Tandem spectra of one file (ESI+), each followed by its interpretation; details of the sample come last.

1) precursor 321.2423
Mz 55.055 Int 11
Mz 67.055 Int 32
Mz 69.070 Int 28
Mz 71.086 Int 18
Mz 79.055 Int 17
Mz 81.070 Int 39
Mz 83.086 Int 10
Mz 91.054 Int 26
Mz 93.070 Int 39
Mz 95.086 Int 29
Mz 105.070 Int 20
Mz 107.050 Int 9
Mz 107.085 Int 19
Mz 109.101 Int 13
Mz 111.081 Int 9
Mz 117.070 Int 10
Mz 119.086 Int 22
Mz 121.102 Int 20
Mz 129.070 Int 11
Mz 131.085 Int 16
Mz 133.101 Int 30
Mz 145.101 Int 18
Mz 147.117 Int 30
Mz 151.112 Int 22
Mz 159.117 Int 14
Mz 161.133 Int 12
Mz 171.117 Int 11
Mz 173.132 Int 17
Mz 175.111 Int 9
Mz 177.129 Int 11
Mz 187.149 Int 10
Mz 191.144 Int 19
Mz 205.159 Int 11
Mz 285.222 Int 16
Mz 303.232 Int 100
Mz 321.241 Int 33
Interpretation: C20H33O3+; most likely C20H32O3 as [M+H]+. No structure assigned. Observed at 9.9 min.
Peaks:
  55.055 C4H7+
  67.055 C5H7+
  69.070 C5H9+
  71.086 C5H11+
  79.055 C6H7+
  81.070 C6H9+
  83.086 C6H11+
  91.054 C7H7+
  93.070 C7H9+
  95.086 C7H11+
  105.070 C8H9+
  107.050 C7H7O+
  107.085 C8H11+
  109.101 C8H13+
  111.081 C7H11O+
  117.070 C9H9+
  119.086 C9H11+
  121.102 C9H13+
  129.070 C10H9+
  131.085 C10H11+
  133.101 C10H13+
  145.101 C11H13+
  147.117 C11H15+
  151.112 C10H15O+
  159.117 C12H15+
  161.133 C12H17+
  171.117 C13H15+
  173.132 C13H17+
  187.149 C14H19+
  191.144 C13H19O+
  205.159 C14H21O+
  285.222 C20H29O+ (loss of 2 H2O)
  303.232 C20H31O2+ (loss of H2O)
  321.241 C20H33O3+ (precursor)

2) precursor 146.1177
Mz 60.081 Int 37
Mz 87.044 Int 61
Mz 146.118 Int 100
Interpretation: The ion is C7H16NO2+. Observed at 9.8 min.
Peaks:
  60.081 C3H10N+ (loss of C4H6O2)
  87.044 C4H7O2+ (loss of C3H9N)
  146.118 C7H16NO2+ (precursor)

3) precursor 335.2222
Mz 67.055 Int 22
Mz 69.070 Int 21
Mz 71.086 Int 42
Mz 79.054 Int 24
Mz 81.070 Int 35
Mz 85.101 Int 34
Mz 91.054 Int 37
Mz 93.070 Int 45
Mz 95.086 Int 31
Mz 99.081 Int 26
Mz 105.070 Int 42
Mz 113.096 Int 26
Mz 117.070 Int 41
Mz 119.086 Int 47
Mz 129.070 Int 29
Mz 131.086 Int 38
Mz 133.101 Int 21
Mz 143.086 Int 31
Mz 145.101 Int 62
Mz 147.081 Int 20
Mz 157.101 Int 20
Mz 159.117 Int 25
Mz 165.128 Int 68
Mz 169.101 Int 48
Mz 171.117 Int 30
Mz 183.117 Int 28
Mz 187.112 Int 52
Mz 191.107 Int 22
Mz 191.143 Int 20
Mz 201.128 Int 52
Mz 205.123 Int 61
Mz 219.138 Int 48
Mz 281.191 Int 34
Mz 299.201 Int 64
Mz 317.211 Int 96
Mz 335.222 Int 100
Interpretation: The ion is C20H31O4+. Observed at 9.9 min.
Peaks:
  67.055 C5H7+
  69.070 C5H9+
  71.086 C5H11+
  79.054 C6H7+
  81.070 C6H9+
  85.101 C6H13+
  91.054 C7H7+
  93.070 C7H9+
  95.086 C7H11+
  99.081 C6H11O+
  105.070 C8H9+
  113.096 C7H13O+
  117.070 C9H9+
  119.086 C9H11+
  129.070 C10H9+
  131.086 C10H11+
  133.101 C10H13+
  143.086 C11H11+
  145.101 C11H13+
  147.081 C10H11O+
  157.101 C12H13+
  159.117 C12H15+
  165.128 C11H17O+
  169.101 C13H13+
  171.117 C13H15+
  183.117 C14H15+
  187.112 C13H15O+
  191.107 C12H15O2+
  191.143 C13H19O+
  201.128 C14H17O+
  205.123 C13H17O2+
  219.138 C14H19O2+
  281.191 C20H25O+ (loss of 3 H2O)
  299.201 C20H27O2+ (loss of 2 H2O)
  317.211 C20H29O3+ (loss of H2O)
  335.222 C20H31O4+ (precursor)
Possible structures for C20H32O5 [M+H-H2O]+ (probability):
  CCCCCC(O)C1CC(C=CC=CCC=CCCCC(=O)O)OO1 (6%)
  15-keto-PGF2alpha (LMFA03010026), CCCCCC(=O)C=CC1C(O)CC(O)C1CC=CCCCC(=O)O (4%)
  other (90%)

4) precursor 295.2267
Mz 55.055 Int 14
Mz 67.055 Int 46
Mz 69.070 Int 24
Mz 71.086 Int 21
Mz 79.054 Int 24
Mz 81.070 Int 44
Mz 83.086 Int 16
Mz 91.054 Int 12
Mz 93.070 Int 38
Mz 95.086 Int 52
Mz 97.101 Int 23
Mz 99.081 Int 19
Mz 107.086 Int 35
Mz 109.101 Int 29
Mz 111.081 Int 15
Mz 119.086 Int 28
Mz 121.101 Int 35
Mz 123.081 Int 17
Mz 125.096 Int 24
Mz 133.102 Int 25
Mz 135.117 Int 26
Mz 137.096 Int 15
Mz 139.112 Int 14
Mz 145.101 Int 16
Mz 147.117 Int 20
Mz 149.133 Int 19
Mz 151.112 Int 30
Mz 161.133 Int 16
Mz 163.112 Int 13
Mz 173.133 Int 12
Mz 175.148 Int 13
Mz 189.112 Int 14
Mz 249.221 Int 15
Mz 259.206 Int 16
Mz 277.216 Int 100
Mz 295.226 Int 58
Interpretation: The ion is C18H31O3+. Observed at 9.9 min.
Peaks:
  55.055 C4H7+
  67.055 C5H7+
  69.070 C5H9+
  71.086 C5H11+
  79.054 C6H7+
  81.070 C6H9+
  83.086 C6H11+
  91.054 C7H7+
  93.070 C7H9+
  95.086 C7H11+
  97.101 C7H13+
  99.081 C6H11O+
  107.086 C8H11+
  109.101 C8H13+
  111.081 C7H11O+
  119.086 C9H11+
  121.101 C9H13+
  123.081 C8H11O+
  125.096 C8H13O+
  133.102 C10H13+
  135.117 C10H15+
  137.096 C9H13O+
  139.112 C9H15O+
  145.101 C11H13+
  147.117 C11H15+
  149.133 C11H17+
  151.112 C10H15O+
  161.133 C12H17+
  163.112 C11H15O+
  175.148 C13H19+
  249.221 C17H29O+ (loss of CH2O2)
  259.206 C18H27O+ (loss of 2 H2O)
  277.216 C18H29O2+ (loss of H2O)
  295.226 C18H31O3+ (precursor)

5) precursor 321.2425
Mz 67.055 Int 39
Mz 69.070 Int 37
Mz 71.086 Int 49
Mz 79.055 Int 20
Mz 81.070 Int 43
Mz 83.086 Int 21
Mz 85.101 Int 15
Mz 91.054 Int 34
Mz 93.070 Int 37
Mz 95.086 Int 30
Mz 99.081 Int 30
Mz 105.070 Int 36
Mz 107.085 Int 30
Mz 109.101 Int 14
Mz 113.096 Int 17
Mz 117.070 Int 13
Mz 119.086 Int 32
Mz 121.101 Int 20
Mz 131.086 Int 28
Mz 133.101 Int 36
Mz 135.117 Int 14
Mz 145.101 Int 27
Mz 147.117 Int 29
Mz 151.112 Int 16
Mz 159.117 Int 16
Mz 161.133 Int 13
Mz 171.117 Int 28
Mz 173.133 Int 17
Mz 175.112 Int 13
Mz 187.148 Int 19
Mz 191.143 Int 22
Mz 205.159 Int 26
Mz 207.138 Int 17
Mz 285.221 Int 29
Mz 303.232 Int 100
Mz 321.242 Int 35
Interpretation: The ion is C20H33O3+. Observed at 10.0 min.
Peaks:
  67.055 C5H7+
  69.070 C5H9+
  71.086 C5H11+
  79.055 C6H7+
  81.070 C6H9+
  83.086 C6H11+
  85.101 C6H13+
  91.054 C7H7+
  93.070 C7H9+
  95.086 C7H11+
  99.081 C6H11O+
  105.070 C8H9+
  107.085 C8H11+
  109.101 C8H13+
  113.096 C7H13O+
  117.070 C9H9+
  119.086 C9H11+
  121.101 C9H13+
  131.086 C10H11+
  133.101 C10H13+
  135.117 C10H15+
  145.101 C11H13+
  147.117 C11H15+
  151.112 C10H15O+
  159.117 C12H15+
  161.133 C12H17+
  171.117 C13H15+
  173.133 C13H17+
  175.112 C12H15O+
  187.148 C14H19+
  191.143 C13H19O+
  205.159 C14H21O+
  207.138 C13H19O2+
  285.221 C20H29O+ (loss of 2 H2O)
  303.232 C20H31O2+ (loss of H2O)
  321.242 C20H33O3+ (precursor)

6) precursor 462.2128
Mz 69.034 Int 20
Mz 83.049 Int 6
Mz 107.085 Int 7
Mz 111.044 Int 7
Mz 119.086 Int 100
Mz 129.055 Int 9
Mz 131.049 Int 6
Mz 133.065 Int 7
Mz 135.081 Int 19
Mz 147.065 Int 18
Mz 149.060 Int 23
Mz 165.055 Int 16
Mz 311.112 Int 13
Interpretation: C24H32NO8+; most likely C24H28O8 as [M+NH4]+. No structure assigned. Observed at 9.8 min.
Peaks:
  69.034 C4H5O+
  83.049 C5H7O+
  107.085 C8H11+
  111.044 C6H7O2+
  119.086 C9H11+
  129.055 C6H9O3+
  131.049 C9H7O+
  133.065 C9H9O+
  135.081 C9H11O+
  147.065 C6H11O4+
  149.060 C9H9O2+
  165.055 C9H9O3+
  311.112 C15H19O7+

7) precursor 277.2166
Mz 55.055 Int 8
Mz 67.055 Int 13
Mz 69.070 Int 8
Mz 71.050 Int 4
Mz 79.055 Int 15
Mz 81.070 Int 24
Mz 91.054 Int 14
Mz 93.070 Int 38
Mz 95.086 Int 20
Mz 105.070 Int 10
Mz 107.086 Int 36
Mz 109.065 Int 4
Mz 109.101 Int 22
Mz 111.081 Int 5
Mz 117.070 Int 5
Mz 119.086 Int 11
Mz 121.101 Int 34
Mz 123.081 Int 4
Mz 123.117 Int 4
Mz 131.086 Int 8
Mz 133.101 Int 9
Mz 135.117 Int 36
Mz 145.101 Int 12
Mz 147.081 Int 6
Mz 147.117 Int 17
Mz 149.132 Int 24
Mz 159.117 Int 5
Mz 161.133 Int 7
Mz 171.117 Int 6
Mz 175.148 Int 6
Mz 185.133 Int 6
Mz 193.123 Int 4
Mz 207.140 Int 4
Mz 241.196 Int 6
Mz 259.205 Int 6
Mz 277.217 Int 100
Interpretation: The ion is C18H29O2+. Observed at 9.9 min.
Peaks:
  55.055 C4H7+
  67.055 C5H7+
  69.070 C5H9+
  71.050 C4H7O+
  79.055 C6H7+
  81.070 C6H9+
  91.054 C7H7+
  93.070 C7H9+
  95.086 C7H11+
  105.070 C8H9+
  107.086 C8H11+
  109.065 C7H9O+
  109.101 C8H13+
  111.081 C7H11O+
  117.070 C9H9+
  119.086 C9H11+
  121.101 C9H13+
  123.081 C8H11O+
  123.117 C9H15+
  131.086 C10H11+
  133.101 C10H13+
  135.117 C10H15+
  145.101 C11H13+
  147.081 C10H11O+
  147.117 C11H15+
  149.132 C11H17+
  159.117 C12H15+
  161.133 C12H17+
  175.148 C13H19+
  193.123 C12H17O2+ (loss of C6H12)
  241.196 C18H25+ (loss of 2 H2O)
  259.205 C18H27O+ (loss of H2O)
  277.217 C18H29O2+ (precursor)

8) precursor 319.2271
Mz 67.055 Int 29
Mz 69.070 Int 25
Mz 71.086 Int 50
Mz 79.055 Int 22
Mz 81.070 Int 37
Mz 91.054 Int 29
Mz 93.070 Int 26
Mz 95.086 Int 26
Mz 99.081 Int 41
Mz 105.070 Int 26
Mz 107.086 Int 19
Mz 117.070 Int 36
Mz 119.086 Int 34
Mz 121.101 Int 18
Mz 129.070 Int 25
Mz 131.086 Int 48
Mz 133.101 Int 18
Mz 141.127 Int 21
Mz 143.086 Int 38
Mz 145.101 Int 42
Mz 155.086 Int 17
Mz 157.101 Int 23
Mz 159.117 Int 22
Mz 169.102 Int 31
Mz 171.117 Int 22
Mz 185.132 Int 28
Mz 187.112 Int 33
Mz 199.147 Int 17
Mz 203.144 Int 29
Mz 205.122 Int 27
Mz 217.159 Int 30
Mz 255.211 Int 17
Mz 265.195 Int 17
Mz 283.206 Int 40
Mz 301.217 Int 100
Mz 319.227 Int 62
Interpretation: The ion is C20H31O3+. Observed at 9.8 min.
Peaks:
  67.055 C5H7+
  69.070 C5H9+
  71.086 C5H11+
  79.055 C6H7+
  81.070 C6H9+
  91.054 C7H7+
  93.070 C7H9+
  95.086 C7H11+
  99.081 C6H11O+
  105.070 C8H9+
  107.086 C8H11+
  117.070 C9H9+
  119.086 C9H11+
  121.101 C9H13+
  129.070 C10H9+
  131.086 C10H11+
  133.101 C10H13+
  141.127 C9H17O+
  143.086 C11H11+
  145.101 C11H13+
  155.086 C12H11+
  157.101 C12H13+
  159.117 C12H15+
  169.102 C13H13+
  171.117 C13H15+
  185.132 C14H17+
  187.112 C13H15O+
  199.147 C15H19+
  203.144 C14H19O+
  205.122 C13H17O2+
  217.159 C15H21O+
  255.211 C19H27+ (loss of CH2O2 + H2O)
  265.195 C20H25+ (loss of 3 H2O)
  283.206 C20H27O+ (loss of 2 H2O)
  301.217 C20H29O2+ (loss of H2O)
  319.227 C20H31O3+ (precursor)

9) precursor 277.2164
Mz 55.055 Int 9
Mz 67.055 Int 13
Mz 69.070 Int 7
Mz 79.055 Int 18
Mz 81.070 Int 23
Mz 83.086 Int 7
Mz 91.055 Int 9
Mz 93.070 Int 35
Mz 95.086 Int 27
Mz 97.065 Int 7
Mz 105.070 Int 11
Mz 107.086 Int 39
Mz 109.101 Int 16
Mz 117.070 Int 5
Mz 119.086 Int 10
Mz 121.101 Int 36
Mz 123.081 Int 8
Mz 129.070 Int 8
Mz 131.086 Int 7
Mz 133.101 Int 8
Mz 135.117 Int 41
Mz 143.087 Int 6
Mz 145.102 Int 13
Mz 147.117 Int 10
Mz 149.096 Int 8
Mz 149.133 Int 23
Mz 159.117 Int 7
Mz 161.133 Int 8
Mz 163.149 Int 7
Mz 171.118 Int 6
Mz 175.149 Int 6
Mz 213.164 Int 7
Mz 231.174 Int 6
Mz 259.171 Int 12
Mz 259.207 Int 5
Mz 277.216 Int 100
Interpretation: The ion is C18H29O2+. Observed at 10.0 min.
Peaks:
  55.055 C4H7+
  67.055 C5H7+
  69.070 C5H9+
  79.055 C6H7+
  81.070 C6H9+
  83.086 C6H11+
  91.055 C7H7+
  93.070 C7H9+
  95.086 C7H11+
  97.065 C6H9O+
  105.070 C8H9+
  107.086 C8H11+
  109.101 C8H13+
  117.070 C9H9+
  119.086 C9H11+
  121.101 C9H13+
  123.081 C8H11O+
  129.070 C10H9+
  131.086 C10H11+
  133.101 C10H13+
  135.117 C10H15+
  143.087 C11H11+
  145.102 C11H13+
  147.117 C11H15+
  149.096 C10H13O+
  149.133 C11H17+
  159.117 C12H15+
  161.133 C12H17+
  163.149 C12H19+
  175.149 C13H19+
  213.164 C16H21+ (loss of C2H8O2)
  231.174 C16H23O+ (loss of C2H6O)
  259.207 C18H27O+ (loss of H2O)
  277.216 C18H29O2+ (precursor)

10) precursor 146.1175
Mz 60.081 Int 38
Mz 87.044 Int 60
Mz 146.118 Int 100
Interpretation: The ion is C7H16NO2+. Observed at 9.9 min.
Peaks:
  60.081 C3H10N+ (loss of C4H6O2)
  87.044 C4H7O2+ (loss of C3H9N)
  146.118 C7H16NO2+ (precursor)

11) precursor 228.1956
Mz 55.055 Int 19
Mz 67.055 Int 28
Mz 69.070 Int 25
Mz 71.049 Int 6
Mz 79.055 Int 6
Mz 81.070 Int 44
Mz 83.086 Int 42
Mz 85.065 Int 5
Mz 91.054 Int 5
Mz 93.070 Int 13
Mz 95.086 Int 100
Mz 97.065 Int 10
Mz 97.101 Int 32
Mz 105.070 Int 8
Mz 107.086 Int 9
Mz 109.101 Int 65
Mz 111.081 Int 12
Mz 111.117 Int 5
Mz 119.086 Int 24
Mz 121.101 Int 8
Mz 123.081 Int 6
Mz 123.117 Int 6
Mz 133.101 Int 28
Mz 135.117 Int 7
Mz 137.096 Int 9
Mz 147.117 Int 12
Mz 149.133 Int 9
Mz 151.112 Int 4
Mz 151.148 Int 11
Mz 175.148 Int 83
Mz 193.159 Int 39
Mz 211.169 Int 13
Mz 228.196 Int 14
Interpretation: The ion is C13H26NO2+. Observed at 9.7 min.
Peaks:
  55.055 C4H7+
  67.055 C5H7+
  69.070 C5H9+
  71.049 C4H7O+
  79.055 C6H7+
  81.070 C6H9+
  83.086 C6H11+
  85.065 C5H9O+
  91.054 C7H7+
  93.070 C7H9+
  95.086 C7H11+
  97.065 C6H9O+
  97.101 C7H13+
  105.070 C8H9+
  107.086 C8H11+
  109.101 C8H13+
  111.081 C7H11O+
  111.117 C8H15+
  119.086 C9H11+
  121.101 C9H13+
  123.081 C8H11O+
  123.117 C9H15+
  133.101 C10H13+ (loss of C3H13NO2)
  135.117 C10H15+ (loss of C3H11NO2)
  147.117 C11H15+ (loss of C2H11NO2)
  149.133 C11H17+ (loss of C2H9NO2)
  151.112 C10H15O+ (loss of C3H11NO)
  151.148 C11H19+ (loss of C2H7NO2)
  175.148 C13H19+ (loss of 2 H2O + NH3)
  193.159 C13H21O+ (loss of H2O + NH3)
  211.169 C13H23O2+ (loss of NH3)
  228.196 C13H26NO2+ (precursor)

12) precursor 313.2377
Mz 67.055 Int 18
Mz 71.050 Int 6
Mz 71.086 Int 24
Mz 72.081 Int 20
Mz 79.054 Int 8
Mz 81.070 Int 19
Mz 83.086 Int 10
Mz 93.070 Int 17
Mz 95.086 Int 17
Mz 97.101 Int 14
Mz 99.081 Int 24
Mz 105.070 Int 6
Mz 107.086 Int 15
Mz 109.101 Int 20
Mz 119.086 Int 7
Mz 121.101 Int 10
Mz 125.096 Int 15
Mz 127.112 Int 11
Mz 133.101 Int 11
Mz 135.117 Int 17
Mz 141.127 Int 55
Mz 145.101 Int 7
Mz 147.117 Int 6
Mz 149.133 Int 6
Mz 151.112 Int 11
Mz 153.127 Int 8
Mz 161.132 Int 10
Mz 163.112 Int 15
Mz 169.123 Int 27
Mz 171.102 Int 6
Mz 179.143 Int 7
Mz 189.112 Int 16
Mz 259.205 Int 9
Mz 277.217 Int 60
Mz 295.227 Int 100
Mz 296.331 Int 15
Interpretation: The ion is C18H33O4+. Observed at 10.0 min.
Peaks:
  67.055 C5H7+
  71.050 C4H7O+
  71.086 C5H11+
  79.054 C6H7+
  81.070 C6H9+
  83.086 C6H11+
  93.070 C7H9+
  95.086 C7H11+
  97.101 C7H13+
  99.081 C6H11O+
  105.070 C8H9+
  107.086 C8H11+
  109.101 C8H13+
  119.086 C9H11+
  121.101 C9H13+
  125.096 C8H13O+
  127.112 C8H15O+
  133.101 C10H13+
  135.117 C10H15+
  141.127 C9H17O+
  145.101 C11H13+
  147.117 C11H15+
  149.133 C11H17+
  151.112 C10H15O+
  153.127 C10H17O+
  161.132 C12H17+
  163.112 C11H15O+
  169.123 C10H17O2+
  171.102 C9H15O3+
  179.143 C12H19O+
  189.112 C9H17O4+
  259.205 C18H27O+ (loss of 3 H2O)
  277.217 C18H29O2+ (loss of 2 H2O)
  295.227 C18H31O3+ (loss of H2O)

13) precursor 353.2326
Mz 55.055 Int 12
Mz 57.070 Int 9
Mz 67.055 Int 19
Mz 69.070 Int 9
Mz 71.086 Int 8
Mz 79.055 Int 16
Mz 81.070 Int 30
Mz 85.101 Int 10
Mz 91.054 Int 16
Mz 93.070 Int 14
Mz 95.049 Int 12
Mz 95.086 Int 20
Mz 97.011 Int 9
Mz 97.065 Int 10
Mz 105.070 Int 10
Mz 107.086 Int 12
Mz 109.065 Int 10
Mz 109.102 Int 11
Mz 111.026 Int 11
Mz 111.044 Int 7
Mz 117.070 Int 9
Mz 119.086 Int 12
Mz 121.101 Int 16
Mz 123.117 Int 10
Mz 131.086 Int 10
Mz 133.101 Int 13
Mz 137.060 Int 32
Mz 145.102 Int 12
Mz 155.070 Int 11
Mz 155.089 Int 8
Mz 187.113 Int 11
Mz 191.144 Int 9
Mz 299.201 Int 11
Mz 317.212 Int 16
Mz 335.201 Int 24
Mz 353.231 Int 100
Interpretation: The ion is C20H33O5+. Observed at 9.9 min.
Peaks:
  55.055 C4H7+
  57.070 C4H9+
  67.055 C5H7+
  69.070 C5H9+
  71.086 C5H11+
  79.055 C6H7+
  81.070 C6H9+
  85.101 C6H13+
  91.054 C7H7+
  93.070 C7H9+
  95.049 C6H7O+
  95.086 C7H11+
  97.065 C6H9O+
  105.070 C8H9+
  107.086 C8H11+
  109.065 C7H9O+
  109.102 C8H13+
  111.044 C6H7O2+
  117.070 C9H9+
  119.086 C9H11+
  121.101 C9H13+
  123.117 C9H15+
  131.086 C10H11+
  133.101 C10H13+
  137.060 C8H9O2+
  145.102 C11H13+
  155.070 C8H11O3+
  187.113 C13H15O+
  191.144 C13H19O+
  299.201 C20H27O2+ (loss of 3 H2O)
  317.212 C20H29O3+ (loss of 2 H2O)
  353.231 C20H33O5+ (precursor)
Possible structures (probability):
  6-keto-PGF1a, CCCCCC(O)C=CC1C(O)CC(O)C1CC(=O)CCCCC(=O)O as [M+H-H2O]+ (8%)
  15-keto Prostaglandin E1, CCCCCC(=O)C=CC1C(O)CC(=O)C1CCCCCCC(=O)O as [M+H]+ (6%)
  CCCCCC=CCC(O)C=CC(O)C1CC(O)C(CCCC(=O)O)O1 as [M+H-H2O]+ (4%)
  other (82%)

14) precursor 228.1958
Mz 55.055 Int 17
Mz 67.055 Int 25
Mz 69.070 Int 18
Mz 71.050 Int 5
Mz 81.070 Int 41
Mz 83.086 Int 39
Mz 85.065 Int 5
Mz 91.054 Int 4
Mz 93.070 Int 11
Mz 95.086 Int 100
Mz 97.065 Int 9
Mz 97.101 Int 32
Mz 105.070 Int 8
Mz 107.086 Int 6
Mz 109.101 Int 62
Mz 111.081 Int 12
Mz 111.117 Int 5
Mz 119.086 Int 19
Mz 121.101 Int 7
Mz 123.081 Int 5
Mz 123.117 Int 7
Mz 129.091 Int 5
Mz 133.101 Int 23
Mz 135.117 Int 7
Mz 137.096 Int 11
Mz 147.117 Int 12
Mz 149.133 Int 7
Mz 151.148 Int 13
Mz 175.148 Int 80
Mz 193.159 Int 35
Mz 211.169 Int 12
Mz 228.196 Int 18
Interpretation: The ion is C13H26NO2+. Observed at 9.8 min.
Peaks:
  55.055 C4H7+
  67.055 C5H7+
  69.070 C5H9+
  71.050 C4H7O+
  81.070 C6H9+
  83.086 C6H11+
  85.065 C5H9O+
  91.054 C7H7+
  93.070 C7H9+
  95.086 C7H11+
  97.065 C6H9O+
  97.101 C7H13+
  105.070 C8H9+
  107.086 C8H11+
  109.101 C8H13+
  111.081 C7H11O+
  111.117 C8H15+
  119.086 C9H11+
  121.101 C9H13+
  123.081 C8H11O+
  123.117 C9H15+
  129.091 C7H13O2+ (loss of C6H13N)
  133.101 C10H13+ (loss of C3H13NO2)
  135.117 C10H15+ (loss of C3H11NO2)
  147.117 C11H15+ (loss of C2H11NO2)
  149.133 C11H17+ (loss of C2H9NO2)
  151.148 C11H19+ (loss of C2H7NO2)
  175.148 C13H19+ (loss of 2 H2O + NH3)
  193.159 C13H21O+ (loss of H2O + NH3)
  211.169 C13H23O2+ (loss of NH3)
  228.196 C13H26NO2+ (precursor)

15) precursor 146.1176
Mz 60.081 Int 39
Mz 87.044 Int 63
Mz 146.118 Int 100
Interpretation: The ion is C7H16NO2+. Observed at 9.8 min.
Peaks:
  60.081 C3H10N+ (loss of C4H6O2)
  87.044 C4H7O2+ (loss of C3H9N)
  146.118 C7H16NO2+ (precursor)

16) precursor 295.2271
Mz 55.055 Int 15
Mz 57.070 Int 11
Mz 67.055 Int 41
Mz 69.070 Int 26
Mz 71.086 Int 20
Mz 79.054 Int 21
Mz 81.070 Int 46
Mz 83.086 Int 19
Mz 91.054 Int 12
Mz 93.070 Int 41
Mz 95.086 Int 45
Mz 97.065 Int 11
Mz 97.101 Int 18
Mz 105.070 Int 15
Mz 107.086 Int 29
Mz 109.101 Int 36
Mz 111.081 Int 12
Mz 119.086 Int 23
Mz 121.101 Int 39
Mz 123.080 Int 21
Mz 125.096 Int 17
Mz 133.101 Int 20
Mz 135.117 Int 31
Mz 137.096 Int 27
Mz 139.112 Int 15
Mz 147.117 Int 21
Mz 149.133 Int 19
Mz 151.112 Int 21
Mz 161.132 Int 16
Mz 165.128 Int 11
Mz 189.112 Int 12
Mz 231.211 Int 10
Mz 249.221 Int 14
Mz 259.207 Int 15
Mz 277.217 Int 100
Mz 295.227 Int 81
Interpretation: The ion is C18H31O3+. Observed at 9.7 min.
Peaks:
  55.055 C4H7+
  57.070 C4H9+
  67.055 C5H7+
  69.070 C5H9+
  71.086 C5H11+
  79.054 C6H7+
  81.070 C6H9+
  83.086 C6H11+
  91.054 C7H7+
  93.070 C7H9+
  95.086 C7H11+
  97.065 C6H9O+
  97.101 C7H13+
  105.070 C8H9+
  107.086 C8H11+
  109.101 C8H13+
  111.081 C7H11O+
  119.086 C9H11+
  121.101 C9H13+
  123.080 C8H11O+
  125.096 C8H13O+
  133.101 C10H13+
  135.117 C10H15+
  137.096 C9H13O+
  139.112 C9H15O+
  147.117 C11H15+
  149.133 C11H17+
  151.112 C10H15O+
  161.132 C12H17+
  165.128 C11H17O+
  231.211 C17H27+ (loss of CH2O2 + H2O)
  249.221 C17H29O+ (loss of CH2O2)
  259.207 C18H27O+ (loss of 2 H2O)
  277.217 C18H29O2+ (loss of H2O)
  295.227 C18H31O3+ (precursor)

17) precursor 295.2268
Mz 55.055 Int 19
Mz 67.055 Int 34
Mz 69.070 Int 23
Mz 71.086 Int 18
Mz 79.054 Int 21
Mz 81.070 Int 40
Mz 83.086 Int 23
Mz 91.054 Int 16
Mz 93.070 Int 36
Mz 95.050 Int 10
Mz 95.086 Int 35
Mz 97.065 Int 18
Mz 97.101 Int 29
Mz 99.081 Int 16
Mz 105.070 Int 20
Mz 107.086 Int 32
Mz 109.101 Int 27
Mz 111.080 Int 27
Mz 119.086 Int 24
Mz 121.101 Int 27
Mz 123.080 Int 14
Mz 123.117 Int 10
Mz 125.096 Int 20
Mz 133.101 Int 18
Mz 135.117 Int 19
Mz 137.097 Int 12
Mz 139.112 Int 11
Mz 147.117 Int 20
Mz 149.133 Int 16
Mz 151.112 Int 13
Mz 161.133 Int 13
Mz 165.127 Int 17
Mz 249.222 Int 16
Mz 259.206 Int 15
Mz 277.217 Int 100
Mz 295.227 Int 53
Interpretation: The ion is C18H31O3+. Observed at 9.8 min.
Peaks:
  55.055 C4H7+
  67.055 C5H7+
  69.070 C5H9+
  71.086 C5H11+
  79.054 C6H7+
  81.070 C6H9+
  83.086 C6H11+
  91.054 C7H7+
  93.070 C7H9+
  95.050 C6H7O+
  95.086 C7H11+
  97.065 C6H9O+
  97.101 C7H13+
  99.081 C6H11O+
  105.070 C8H9+
  107.086 C8H11+
  109.101 C8H13+
  111.080 C7H11O+
  119.086 C9H11+
  121.101 C9H13+
  123.080 C8H11O+
  123.117 C9H15+
  125.096 C8H13O+
  133.101 C10H13+
  135.117 C10H15+
  137.097 C9H13O+
  139.112 C9H15O+
  147.117 C11H15+
  149.133 C11H17+
  151.112 C10H15O+
  161.133 C12H17+
  165.127 C11H17O+
  249.222 C17H29O+ (loss of CH2O2)
  259.206 C18H27O+ (loss of 2 H2O)
  277.217 C18H29O2+ (loss of H2O)
  295.227 C18H31O3+ (precursor)

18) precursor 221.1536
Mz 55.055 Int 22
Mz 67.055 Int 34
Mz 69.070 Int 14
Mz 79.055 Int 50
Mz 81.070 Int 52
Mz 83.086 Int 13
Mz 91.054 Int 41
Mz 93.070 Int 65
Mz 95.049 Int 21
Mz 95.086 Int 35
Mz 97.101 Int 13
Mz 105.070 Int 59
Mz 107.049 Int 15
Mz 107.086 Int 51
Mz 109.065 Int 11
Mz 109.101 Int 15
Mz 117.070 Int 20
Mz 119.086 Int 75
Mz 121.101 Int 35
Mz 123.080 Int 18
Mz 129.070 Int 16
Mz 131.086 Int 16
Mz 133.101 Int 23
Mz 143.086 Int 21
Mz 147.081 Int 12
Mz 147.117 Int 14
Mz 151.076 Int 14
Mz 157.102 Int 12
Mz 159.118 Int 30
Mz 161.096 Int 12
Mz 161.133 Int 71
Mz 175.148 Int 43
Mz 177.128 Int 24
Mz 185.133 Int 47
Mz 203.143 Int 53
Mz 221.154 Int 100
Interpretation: The ion is C14H21O2+. Observed at 9.9 min.
Peaks:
  55.055 C4H7+
  67.055 C5H7+
  69.070 C5H9+
  79.055 C6H7+
  81.070 C6H9+
  83.086 C6H11+
  91.054 C7H7+
  93.070 C7H9+
  95.049 C6H7O+
  95.086 C7H11+
  97.101 C7H13+
  105.070 C8H9+
  107.049 C7H7O+
  107.086 C8H11+
  109.065 C7H9O+
  109.101 C8H13+
  117.070 C9H9+
  119.086 C9H11+
  121.101 C9H13+
  123.080 C8H11O+ (loss of C6H10O)
  131.086 C10H11+ (loss of C4H10O2)
  133.101 C10H13+ (loss of C4H8O2)
  143.086 C11H11+ (loss of C3H10O2)
  147.081 C10H11O+ (loss of C4H10O)
  147.117 C11H15+ (loss of C3H6O2)
  151.076 C9H11O2+ (loss of C5H10)
  157.102 C12H13+ (loss of C2H8O2)
  159.118 C12H15+ (loss of C2H6O2)
  161.096 C11H13O+ (loss of C3H8O)
  161.133 C12H17+ (loss of C2H4O2)
  175.148 C13H19+ (loss of CH2O2)
  177.128 C12H17O+ (loss of C2H4O)
  185.133 C14H17+ (loss of 2 H2O)
  203.143 C14H19O+ (loss of H2O)
  221.154 C14H21O2+ (precursor)

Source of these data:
Organism: Bacteroides thetaiotaomicron
MS platform: Q Exactive
Sample: method: C18 reverse phase, positive mode, Q Exactive; extract: C18 SPE, methanol-water (1:1); time: 72 h; medium: PSB; strain: VPI-5482; treatment: Beef extract
Study: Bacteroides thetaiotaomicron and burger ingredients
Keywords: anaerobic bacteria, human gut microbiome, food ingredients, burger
